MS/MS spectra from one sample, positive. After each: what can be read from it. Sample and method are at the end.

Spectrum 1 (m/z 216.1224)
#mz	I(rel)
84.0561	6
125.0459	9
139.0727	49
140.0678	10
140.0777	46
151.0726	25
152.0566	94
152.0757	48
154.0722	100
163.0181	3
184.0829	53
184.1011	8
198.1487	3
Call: Unassigned. Eluted at 1.3 min.

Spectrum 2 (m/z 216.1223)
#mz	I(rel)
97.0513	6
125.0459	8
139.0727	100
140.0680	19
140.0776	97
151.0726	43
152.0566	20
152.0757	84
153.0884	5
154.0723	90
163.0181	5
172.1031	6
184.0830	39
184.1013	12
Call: Unknown. Eluted at 1.4 min.

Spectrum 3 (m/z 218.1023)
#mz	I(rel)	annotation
84.0450	58	C4H6NO+
98.0605	27	C5H8NO+
99.0445	74	C5H7O2+
108.0447	13	C6H6NO+
126.0551	100	C6H8NO2+ (loss of C3H8O3)
128.0707	14	C6H10NO2+ (loss of C3H6O3)
138.0550	61	C7H8NO2+ (loss of C2H8O3)
140.0706	38	C7H10NO2+ (loss of C2H6O3)
141.0547	11	C7H9O3+ (loss of C2H7NO2)
147.0553	11
158.0813	28	C7H12NO3+ (loss of C2H4O2)
168.0656	14	C8H10NO3+ (loss of CH6O2)
182.0813	26	C9H12NO3+ (loss of 2 H2O)
200.0913	13	C9H14NO4+ (loss of H2O)
Call: Ion formula C9H16NO5+; adduct and structure open. (p = 1.00). Eluted at 1.2 min.

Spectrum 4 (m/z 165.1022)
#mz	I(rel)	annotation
109.0764	1	C6H9N2+ (loss of C3H4O)
119.0857	1
120.0810	36	C8H10N+ (loss of CH3NO)
123.0917	4	C7H11N2+ (loss of C2H2O)
147.0550	1
147.0914	1	C9H11N2+ (loss of H2O)
148.0753	1
165.1019	100	C9H13N2O+ precursor
Call: Likely formula C9H12N2O ([M+H]+, ion C9H13N2O+). (p = 0.77). Eluted at 1.3 min.
Ranked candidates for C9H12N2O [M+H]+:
- 36% NC(=O)C(N)Cc1ccccc1
- 64% something else

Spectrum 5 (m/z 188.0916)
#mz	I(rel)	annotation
82.0657	12	C5H8N+
83.0497	31	C5H7O+
84.0449	100	C4H6NO+
85.0289	34	C4H5O2+
86.0606	13	C4H8NO+
106.0866	13	C4H12NO2+ (loss of C4H2O2)
110.0603	24	C6H8NO+ (loss of C2H6O3)
111.0443	62	C6H7O2+ (loss of C2H7NO2)
126.0551	46	C6H8NO2+ (loss of C2H6O2)
128.0706	100	C6H10NO2+ (loss of C2H4O2)
129.0546	9	C6H9O3+ (loss of C2H5NO)
146.0810	11	C6H12NO3+ (loss of C2H2O)
170.0811	35	C8H12NO3+ (loss of H2O)
188.0914	23	C8H14NO4+ precursor
Call: Ion formula C8H14NO4+; adduct and structure open. Likely class: Organooxygen compounds. Possibly formed in the source. (p = 1.00). Eluted at 1.4 min.

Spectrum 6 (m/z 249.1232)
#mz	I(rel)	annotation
119.0860	3	C9H11+
128.0707	3	C6H10NO2+
130.0653	5	C9H8N+
132.0809	17	C9H10N+
149.1073	9	C9H13N2+
168.1021	5	C9H14NO2+ (loss of C4H3NO)
175.0870	17	C10H11N2O+ (loss of C3H6O2)
185.1303	4
189.1275	3
203.1425	3
217.0975	18	C12H13N2O2+ (loss of CH4O)
231.1128	5	C13H15N2O2+ (loss of H2O)
231.1387	4
249.1242	100	C13H17N2O3+ precursor
Call: Likely formula C13H16N2O3 ([M+H]+, ion C13H17N2O3+). (p = 0.93). Eluted at 1.4 min.

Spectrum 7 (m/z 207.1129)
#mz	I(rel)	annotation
80.0501	4	C5H6N+
81.0341	4	C5H5O+
105.0701	2	C8H9+
119.0853	2	C9H11+ (loss of C2H4N2O2)
133.1011	3	C10H13+ (loss of CH2N2O2)
146.0600	4	C9H8NO+ (loss of C2H7NO)
147.1167	3
161.0952	3
161.1322	2
163.1227	4	C10H15N2+ (loss of CO2)
179.1180	4	C10H15N2O+ (loss of CO)
189.0671	3
189.1025	15	C11H13N2O+ (loss of H2O)
207.1121	100	C11H15N2O2+ precursor
Call: Ion formula C11H15N2O2+; adduct and structure open. (p = 0.98). Eluted at 1.3 min.

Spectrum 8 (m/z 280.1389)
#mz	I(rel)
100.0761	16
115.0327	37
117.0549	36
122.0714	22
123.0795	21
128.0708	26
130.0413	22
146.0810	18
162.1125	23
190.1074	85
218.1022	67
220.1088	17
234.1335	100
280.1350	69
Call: No annotation. Eluted at 1.2 min.

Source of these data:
Source given for the study: environmental samples
Mass spectrometer: Q Exactive
Preparation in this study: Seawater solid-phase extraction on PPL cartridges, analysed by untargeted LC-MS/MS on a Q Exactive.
Extract: PPL solid-phase extraction
Material: coastal sea water DOM
Study: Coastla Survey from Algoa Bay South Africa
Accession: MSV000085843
